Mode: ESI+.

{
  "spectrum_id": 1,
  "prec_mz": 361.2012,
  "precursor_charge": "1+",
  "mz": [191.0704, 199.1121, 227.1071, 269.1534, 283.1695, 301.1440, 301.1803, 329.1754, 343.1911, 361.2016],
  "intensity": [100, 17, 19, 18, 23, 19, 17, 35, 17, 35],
  "ann": ["C11H11O3+", "C14H15O+", "C15H15O2+", "", "C19H23O2+", "C18H21O4+", "C19H25O3+", "C20H25O4+", "C21H27O4+", "C21H29O5+ (precursor)"]
}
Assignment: Composition C21H29O5+; not identified further. Estimated probability 1.00. tR 566 s.

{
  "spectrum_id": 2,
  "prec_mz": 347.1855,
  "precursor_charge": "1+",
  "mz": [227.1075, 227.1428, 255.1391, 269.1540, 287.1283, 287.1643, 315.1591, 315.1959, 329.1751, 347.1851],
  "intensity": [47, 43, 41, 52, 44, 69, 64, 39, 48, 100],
  "ann": ["C15H15O2+", "C16H19O+", "C17H19O2+", "C18H21O2+", "C17H19O4+", "C18H23O3+", "C19H23O4+", "", "C20H25O4+", "C20H27O5+ (precursor)"]
}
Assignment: Composition C20H27O5+; not identified further. Estimated probability 1.00. tR 568 s.

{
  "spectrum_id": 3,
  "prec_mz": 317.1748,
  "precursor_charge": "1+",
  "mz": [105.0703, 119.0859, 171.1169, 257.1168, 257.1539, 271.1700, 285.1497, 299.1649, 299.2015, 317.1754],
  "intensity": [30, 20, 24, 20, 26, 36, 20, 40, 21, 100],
  "ann": ["C8H9+", "C9H11+", "C13H15+", "", "C17H21O2+", "C18H23O2+", "C18H21O3+", "C19H23O3+", "", "C19H25O4+ (precursor)"]
}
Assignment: Composition C19H25O4+; not identified further. Estimated probability 1.00. tR 569 s.

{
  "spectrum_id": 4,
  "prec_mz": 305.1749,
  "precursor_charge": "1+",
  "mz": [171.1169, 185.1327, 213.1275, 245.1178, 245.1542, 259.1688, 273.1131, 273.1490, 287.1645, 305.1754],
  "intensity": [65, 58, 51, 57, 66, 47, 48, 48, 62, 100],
  "ann": ["C13H15+", "C14H17+", "C15H17O+", "C15H17O3+", "C16H21O2+", "", "", "C17H21O3+", "C18H23O3+", "C18H25O4+ (precursor)"]
}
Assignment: Composition C18H25O4+; not identified further. Estimated probability 1.00. tR 569 s.

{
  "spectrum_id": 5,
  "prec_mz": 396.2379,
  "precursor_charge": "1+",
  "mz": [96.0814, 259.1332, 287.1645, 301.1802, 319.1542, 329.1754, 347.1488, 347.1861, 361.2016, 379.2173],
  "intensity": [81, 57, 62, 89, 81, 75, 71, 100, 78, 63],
  "ann": ["", "", "C18H23O3+", "C19H25O3+", "C18H23O5+", "C20H25O4+", "", "C20H27O5+", "C21H29O5+", ""]
}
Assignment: Composition C21H34NO6+; not identified further. Estimated probability 1.00. tR 570 s.

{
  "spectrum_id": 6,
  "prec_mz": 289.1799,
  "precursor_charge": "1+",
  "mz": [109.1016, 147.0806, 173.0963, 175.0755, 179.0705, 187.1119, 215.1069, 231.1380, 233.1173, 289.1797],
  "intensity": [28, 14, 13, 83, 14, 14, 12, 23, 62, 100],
  "ann": ["C8H13+", "C10H11O+", "C12H13O+", "C11H11O2+", "C10H11O3+", "C13H15O+", "C14H15O2+", "C15H19O2+", "C14H17O3+", "C18H25O3+ (precursor)"]
}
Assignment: Composition C18H25O3+; not identified further. Likely class: Prenol lipids. Estimated probability 1.00. tR 573 s.

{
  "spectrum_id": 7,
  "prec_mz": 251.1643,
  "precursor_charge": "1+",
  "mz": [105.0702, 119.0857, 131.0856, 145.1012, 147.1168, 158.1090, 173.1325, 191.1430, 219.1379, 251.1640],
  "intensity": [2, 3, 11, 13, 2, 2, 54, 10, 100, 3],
  "ann": ["", "", "C10H11+", "C11H13+", "", "", "C13H17+", "C13H19O+", "C14H19O2+", "C15H23O3+ (precursor)"]
}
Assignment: Composition C15H23O3+; not identified further. Estimated probability 1.00. tR 574 s.

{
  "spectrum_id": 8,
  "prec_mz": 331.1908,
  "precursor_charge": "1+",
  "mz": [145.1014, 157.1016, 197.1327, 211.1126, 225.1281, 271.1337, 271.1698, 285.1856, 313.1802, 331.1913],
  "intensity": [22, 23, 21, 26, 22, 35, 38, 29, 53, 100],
  "ann": ["C11H13+", "C12H13+", "C15H17+", "C15H15O+", "C16H17O+", "C17H19O3+", "C18H23O2+", "C19H25O2+", "C20H25O3+", "C20H27O4+ (precursor)"]
}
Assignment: Composition C20H27O4+; not identified further. Estimated probability 1.00. tR 576 s.

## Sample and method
Source given for the study: environmental samples
MS platform: Q Exactive
Study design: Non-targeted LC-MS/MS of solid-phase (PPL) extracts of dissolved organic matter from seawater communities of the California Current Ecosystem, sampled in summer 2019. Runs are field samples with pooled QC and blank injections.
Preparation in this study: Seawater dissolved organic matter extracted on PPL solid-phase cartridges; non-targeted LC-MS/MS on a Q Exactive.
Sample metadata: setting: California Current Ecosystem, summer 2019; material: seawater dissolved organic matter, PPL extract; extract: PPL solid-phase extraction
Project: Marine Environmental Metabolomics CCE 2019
